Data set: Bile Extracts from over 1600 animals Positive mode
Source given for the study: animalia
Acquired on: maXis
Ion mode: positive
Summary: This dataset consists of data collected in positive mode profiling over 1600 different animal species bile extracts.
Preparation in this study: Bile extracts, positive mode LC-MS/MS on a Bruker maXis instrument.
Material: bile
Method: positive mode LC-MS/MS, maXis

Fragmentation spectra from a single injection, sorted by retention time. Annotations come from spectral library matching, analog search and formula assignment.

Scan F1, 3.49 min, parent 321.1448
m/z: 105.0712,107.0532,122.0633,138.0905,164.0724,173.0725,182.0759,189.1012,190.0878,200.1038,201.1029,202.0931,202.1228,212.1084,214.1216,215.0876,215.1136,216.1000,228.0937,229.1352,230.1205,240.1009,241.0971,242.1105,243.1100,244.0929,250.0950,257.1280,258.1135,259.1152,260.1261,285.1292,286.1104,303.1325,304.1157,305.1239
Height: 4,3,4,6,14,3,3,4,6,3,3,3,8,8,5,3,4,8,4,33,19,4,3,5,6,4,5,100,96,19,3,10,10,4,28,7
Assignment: Composition C16H21N2O5+; not identified further. Estimated probability 1.00.
Annotated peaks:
105.0712 C8H9+
164.0724 C9H10NO2+
190.0878 C11H12NO2+
202.1228 C13H16NO+
212.1084 C14H14NO+
229.1352 C14H17N2O+
230.1205 C14H16NO2+
257.1280 C15H17N2O2+
258.1135 C15H16NO3+
286.1104 C16H16NO4+

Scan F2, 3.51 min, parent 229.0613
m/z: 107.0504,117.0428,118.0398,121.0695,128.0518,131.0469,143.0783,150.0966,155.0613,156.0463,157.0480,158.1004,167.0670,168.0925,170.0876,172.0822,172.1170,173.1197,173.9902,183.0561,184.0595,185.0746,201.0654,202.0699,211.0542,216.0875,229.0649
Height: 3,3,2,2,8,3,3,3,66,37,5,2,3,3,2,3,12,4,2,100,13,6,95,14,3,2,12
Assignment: C12H9N2O3+; most likely C12H8N2O3 as [M+H]+. No structure assigned. Estimated probability 0.98.
Annotated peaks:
155.0613 C10H7N2+
156.0463 C10H6NO+
183.0561 C11H7N2O+
201.0654 C11H9N2O2+
Ranked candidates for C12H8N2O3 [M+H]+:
4-oxo-1,5-dihydropyrido[3,2-b]indole-2-carboxylic acid, O=C(O)c1cc(=O)c2[nH]c3ccccc3c2[nH]1: 3%
5-oxo-2,9-dihydropyrido[3,4-b]indole-3-carboxylic acid, O=C(O)c1cc2c(c[nH]1)[nH]c1cccc(=O)c12: 3%
8-hydroxy-9H-pyrido[3,4-b]indole-3-carboxylic acid, O=C(O)c1cc2c(cn1)[nH]c1c(O)cccc12: 3%
6-Hydroxy-beta-carboline-1-carboxylic acid, O=C(O)c1nccc2c1[nH]c1ccc(O)cc12: 3%
something else: 88%

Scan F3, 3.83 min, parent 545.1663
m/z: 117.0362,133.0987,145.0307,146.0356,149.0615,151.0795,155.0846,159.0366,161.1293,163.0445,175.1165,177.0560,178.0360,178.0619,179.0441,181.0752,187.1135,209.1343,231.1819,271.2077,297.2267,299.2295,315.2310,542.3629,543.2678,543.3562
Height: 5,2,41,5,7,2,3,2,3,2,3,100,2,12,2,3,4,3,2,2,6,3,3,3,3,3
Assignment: No annotation.

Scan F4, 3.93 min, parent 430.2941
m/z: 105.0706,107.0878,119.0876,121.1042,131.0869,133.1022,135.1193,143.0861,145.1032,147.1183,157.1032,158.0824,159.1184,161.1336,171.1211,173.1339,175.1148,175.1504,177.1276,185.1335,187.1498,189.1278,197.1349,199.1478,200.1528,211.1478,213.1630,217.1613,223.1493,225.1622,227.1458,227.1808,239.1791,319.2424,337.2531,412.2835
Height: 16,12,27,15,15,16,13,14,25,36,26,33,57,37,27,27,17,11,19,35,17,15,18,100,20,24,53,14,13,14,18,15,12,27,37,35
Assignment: Composition C26H40NO4+; not identified further. Estimated probability 1.00.
Annotated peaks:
105.0706 C8H9+
131.0869 C10H11+
133.1022 C10H13+
143.0861 C11H11+
145.1032 C11H13+
147.1183 C11H15+
157.1032 C12H13+
158.0824 C7H12NO3+
159.1184 C12H15+
161.1336 C12H17+
173.1339 C13H17+
175.1504 C13H19+
177.1276 C12H17O+
185.1335 C14H17+
187.1498 C14H19+
189.1278 C13H17O+
197.1349 C15H17+
199.1478 C15H19+
211.1478 C16H19+
213.1630 C16H21+
217.1613 C15H21O+
223.1493 C17H19+
227.1458 C16H19O+
227.1808 C17H23+
239.1791 C18H23+
319.2424 C24H31+
337.2531 C24H33O+
412.2835 C26H38NO3+

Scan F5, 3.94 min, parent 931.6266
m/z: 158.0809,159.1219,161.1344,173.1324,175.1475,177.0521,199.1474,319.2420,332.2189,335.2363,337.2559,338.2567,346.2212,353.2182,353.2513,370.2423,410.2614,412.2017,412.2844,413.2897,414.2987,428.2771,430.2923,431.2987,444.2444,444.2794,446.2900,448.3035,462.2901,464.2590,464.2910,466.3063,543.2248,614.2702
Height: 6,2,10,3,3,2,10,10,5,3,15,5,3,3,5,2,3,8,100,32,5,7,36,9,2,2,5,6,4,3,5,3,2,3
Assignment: Composition C52H87N2O12+; not identified further. Likely class: Steroids and steroid derivatives. Estimated probability 1.00.
Annotated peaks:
158.0809 C7H12NO3+
161.1344 C12H17+
199.1474 C15H19+
337.2559 C24H33O+
353.2513 C24H33O2+
448.3035 C33H38N+
Ranked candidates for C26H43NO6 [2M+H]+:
glycocholic acid, CC(CCC(=O)NCC(=O)O)C1CCC2C3C(O)CC4CC(O)CCC4(C)C3CC(O)C12C: 30%
something else: 70%

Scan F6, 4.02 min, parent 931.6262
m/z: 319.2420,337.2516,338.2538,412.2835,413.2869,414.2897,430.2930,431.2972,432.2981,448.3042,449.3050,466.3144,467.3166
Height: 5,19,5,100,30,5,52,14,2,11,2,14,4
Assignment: Composition C52H87N2O12+; not identified further. Estimated probability 1.00.
Annotated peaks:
466.3144 C33H40NO+
Ranked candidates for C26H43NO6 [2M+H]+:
glycocholic acid, CC(CCC(=O)NCC(=O)O)C1CCC2C3C(O)CC4CC(O)CCC4(C)C3CC(O)C12C: 30%
something else: 70%

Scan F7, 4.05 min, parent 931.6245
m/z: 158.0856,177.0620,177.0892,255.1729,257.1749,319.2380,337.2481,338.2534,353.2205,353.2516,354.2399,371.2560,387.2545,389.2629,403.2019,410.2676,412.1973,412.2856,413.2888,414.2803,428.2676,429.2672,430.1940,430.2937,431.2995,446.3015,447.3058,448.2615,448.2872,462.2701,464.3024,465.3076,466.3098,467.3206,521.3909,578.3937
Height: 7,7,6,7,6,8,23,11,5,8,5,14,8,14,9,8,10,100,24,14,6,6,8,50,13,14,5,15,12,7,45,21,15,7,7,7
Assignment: Composition C52H87N2O12+; not identified further. Estimated probability 1.00.
Annotated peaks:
177.0892 C6H13N2O4+
255.1729 C13H23N2O3+
257.1749 C14H25O4+
319.2380 C19H31N2O2+
353.2205 C16H33O8+
353.2516 C24H33O2+
371.2560 C19H35N2O5+
387.2545 C24H35O4+
389.2629 C26H33N2O+
403.2019 C25H27N2O3+
412.1973 C20H30NO8+
412.2856 C26H38NO3+
414.2803 C29H36NO+
428.2676 C22H38NO7+
429.2672 C26H37O5+
430.1940 C16H32NO12+
448.2872 C29H38NO3+
464.3024 C26H42NO6+
578.3937 C29H56NO10+
Ranked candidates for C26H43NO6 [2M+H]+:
glycocholic acid, CC(CCC(=O)NCC(=O)O)C1CCC2C3C(O)CC4CC(O)CCC4(C)C3CC(O)C12C: 30%
glycohyocholic acid, CC(CCC(=O)NCC(=O)O)C1CCC2C3C(O)C(O)C4CC(O)CCC4(C)C3CCC12C: 4%
something else: 66%

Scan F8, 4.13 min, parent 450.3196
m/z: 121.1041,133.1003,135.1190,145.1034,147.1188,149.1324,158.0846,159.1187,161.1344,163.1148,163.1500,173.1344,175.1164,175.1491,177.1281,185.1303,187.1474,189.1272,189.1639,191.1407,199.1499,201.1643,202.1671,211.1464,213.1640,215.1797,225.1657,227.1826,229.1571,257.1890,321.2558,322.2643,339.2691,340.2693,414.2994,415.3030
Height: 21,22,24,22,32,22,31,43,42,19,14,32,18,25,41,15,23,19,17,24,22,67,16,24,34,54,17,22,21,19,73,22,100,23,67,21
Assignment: Composition C26H44NO5+; not identified further. Likely class: Steroids and steroid derivatives. Estimated probability 1.00.
Annotated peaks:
147.1188 C11H15+
149.1324 C11H17+
159.1187 C12H15+
161.1344 C12H17+
163.1500 C12H19+
173.1344 C13H17+
175.1491 C13H19+
177.1281 C12H17O+
187.1474 C14H19+
189.1272 C13H17O+
189.1639 C14H21+
199.1499 C15H19+
201.1643 C15H21+
213.1640 C16H21+
215.1797 C16H23+
225.1657 C17H21+
257.1890 C18H25O+
339.2691 C24H35O+
414.2994 C26H40NO3+

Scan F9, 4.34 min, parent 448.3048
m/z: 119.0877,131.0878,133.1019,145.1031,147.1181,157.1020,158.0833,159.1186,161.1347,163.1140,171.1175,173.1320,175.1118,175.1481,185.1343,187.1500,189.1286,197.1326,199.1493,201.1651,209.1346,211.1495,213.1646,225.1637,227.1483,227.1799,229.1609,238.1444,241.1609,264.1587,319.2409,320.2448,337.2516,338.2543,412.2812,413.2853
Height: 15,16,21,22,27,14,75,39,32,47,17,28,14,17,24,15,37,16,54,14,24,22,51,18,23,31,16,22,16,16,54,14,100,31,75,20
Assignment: glycocholic acid, C26H43NO6, [M+H-H2O]+, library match (level 2). SMILES CC(CCC(=O)NCC(=O)O)C1CCC2C3C(O)CC4CC(O)CCC4(C)C3CC(O)C12C The isomer glycohyocholic acid (CC(CCC(=O)NCC(=O)O)C1CCC2C3C(O)C(O)C4CC(O)CCC4(C)C3CCC12C) fits about as well.
Annotated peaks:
133.1019 C10H13+
145.1031 C11H13+
147.1181 C11H15+
157.1020 C12H13+
158.0833 C7H12NO3+
159.1186 C12H15+
171.1175 C13H15+
173.1320 C13H17+
185.1343 C14H17+
187.1500 C14H19+
189.1286 C13H17O+
197.1326 C15H17+
199.1493 C15H19+
201.1651 C15H21+
209.1346 C16H17+
211.1495 C16H19+
213.1646 C16H21+
225.1637 C17H21+
227.1799 C17H23+
229.1609 C16H21O+
241.1609 C17H21O+
319.2409 C24H31+
337.2516 C24H33O+

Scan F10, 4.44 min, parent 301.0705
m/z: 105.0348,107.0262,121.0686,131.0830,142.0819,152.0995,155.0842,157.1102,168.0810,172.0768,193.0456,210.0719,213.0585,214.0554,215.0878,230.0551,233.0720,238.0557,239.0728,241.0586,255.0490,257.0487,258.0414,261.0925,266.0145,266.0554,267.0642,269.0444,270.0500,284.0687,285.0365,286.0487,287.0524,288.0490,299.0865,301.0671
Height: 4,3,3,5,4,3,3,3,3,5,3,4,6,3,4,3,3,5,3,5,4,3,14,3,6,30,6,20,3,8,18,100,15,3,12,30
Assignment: Composition C16H13O6+; not identified further. Likely class: Flavonoids. Estimated probability 1.00.
Annotated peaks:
105.0348 C7H5O+
269.0444 C15H9O5+

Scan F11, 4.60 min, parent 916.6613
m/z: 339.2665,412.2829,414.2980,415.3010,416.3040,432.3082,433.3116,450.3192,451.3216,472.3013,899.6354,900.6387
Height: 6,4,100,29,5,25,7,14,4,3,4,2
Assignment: Composition C52H90N3O10+; not identified further. Another ion of the same compound would help confirm this. Estimated probability 0.92.
Annotated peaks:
339.2665 C19H35N2O3+
414.2980 C21H40N3O5+
432.3082 C21H42N3O6+

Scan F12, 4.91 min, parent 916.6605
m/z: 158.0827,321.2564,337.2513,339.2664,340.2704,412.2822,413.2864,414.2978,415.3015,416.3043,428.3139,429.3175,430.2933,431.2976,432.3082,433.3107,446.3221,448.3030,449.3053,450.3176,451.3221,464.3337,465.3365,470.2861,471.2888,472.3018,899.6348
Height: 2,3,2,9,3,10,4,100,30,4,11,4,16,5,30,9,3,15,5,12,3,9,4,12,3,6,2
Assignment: Composition C52H90N3O10+; not identified further. Another ion of the same compound would help confirm this. Estimated probability 0.93.
Annotated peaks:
339.2664 C19H35N2O3+
412.2822 C21H38N3O5+
414.2978 C21H40N3O5+
428.3139 C22H42N3O5+
430.2933 C21H40N3O6+
432.3082 C21H42N3O6+

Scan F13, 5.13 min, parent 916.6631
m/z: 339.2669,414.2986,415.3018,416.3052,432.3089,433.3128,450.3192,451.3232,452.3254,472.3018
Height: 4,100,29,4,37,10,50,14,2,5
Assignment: Composition C52H90N3O10+; not identified further. Another ion of the same compound would help confirm this. Estimated probability 0.94.
Annotated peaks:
339.2669 C19H35N2O3+
432.3089 C21H42N3O6+

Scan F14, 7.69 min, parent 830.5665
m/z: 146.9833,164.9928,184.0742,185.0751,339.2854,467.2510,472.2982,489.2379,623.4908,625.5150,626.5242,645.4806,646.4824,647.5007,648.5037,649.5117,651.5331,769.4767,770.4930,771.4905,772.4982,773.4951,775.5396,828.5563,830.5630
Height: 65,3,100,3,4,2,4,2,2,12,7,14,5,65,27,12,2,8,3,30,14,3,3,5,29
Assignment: Composition C46H82NNaO8P+; not identified further. Estimated probability 0.94.
Annotated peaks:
146.9833 C2H5NaO4P+
626.5242 C35H74NNaO4P+
772.4982 C42H72NNaO8P+

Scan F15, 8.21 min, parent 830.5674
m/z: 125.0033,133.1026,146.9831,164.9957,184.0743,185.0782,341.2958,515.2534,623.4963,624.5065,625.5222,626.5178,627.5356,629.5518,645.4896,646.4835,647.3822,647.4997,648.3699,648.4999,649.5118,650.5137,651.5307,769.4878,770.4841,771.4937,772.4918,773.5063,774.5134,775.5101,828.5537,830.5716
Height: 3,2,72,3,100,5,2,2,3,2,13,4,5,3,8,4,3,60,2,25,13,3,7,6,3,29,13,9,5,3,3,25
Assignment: Composition C46H82NNaO8P+; not identified further. Estimated probability 0.94.
Annotated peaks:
146.9831 C2H5NaO4P+
771.4937 C43H73NaO8P+
772.4918 C42H72NNaO8P+
773.5063 C43H75NaO8P+
774.5134 C42H74NNaO8P+
830.5716 C46H82NNaO8P+ (precursor)

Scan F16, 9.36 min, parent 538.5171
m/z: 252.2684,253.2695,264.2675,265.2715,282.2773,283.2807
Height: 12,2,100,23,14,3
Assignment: ceramide; Cer 18:1;O2/16:0; C34H67NO3; [M+H]+.
Annotated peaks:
252.2684 C17H34N+

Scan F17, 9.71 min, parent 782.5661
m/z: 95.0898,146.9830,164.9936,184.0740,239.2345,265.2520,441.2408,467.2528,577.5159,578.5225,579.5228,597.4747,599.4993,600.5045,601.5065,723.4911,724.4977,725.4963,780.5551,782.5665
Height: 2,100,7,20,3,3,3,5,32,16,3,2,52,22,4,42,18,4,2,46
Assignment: Composition C42H82NNaO8P+; not identified further. Likely class: Glycerophospholipids. Estimated probability 1.00.
Annotated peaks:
146.9830 C2H5NaO4P+
164.9936 C2H7NaO5P+
467.2528 C23H41NaO6P+
723.4911 C39H73NaO8P+
724.4977 C38H72NNaO8P+
782.5665 C42H82NNaO8P+ (precursor)

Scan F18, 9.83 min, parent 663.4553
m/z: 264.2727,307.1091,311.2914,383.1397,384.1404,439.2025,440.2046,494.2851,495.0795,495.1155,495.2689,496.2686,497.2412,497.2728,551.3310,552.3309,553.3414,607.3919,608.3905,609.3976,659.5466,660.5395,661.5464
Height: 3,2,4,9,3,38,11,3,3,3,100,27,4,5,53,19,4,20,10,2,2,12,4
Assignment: Level 2: Tris(2,4-di-tert-butylphenyl)phosphate | C42H63O4P | [M+H]+ | CC(C)(C)c1ccc(OP(=O)(Oc2ccc(C(C)(C)C)cc2C(C)(C)C)Oc2ccc(C(C)(C)C)cc2C(C)(C)C)c(C(C)(C)C)c1.
Annotated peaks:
383.1397 C22H24O4P+
439.2025 C26H32O4P+
495.2689 C30H40O4P+
551.3310 C34H48O4P+
607.3919 C38H56O4P+
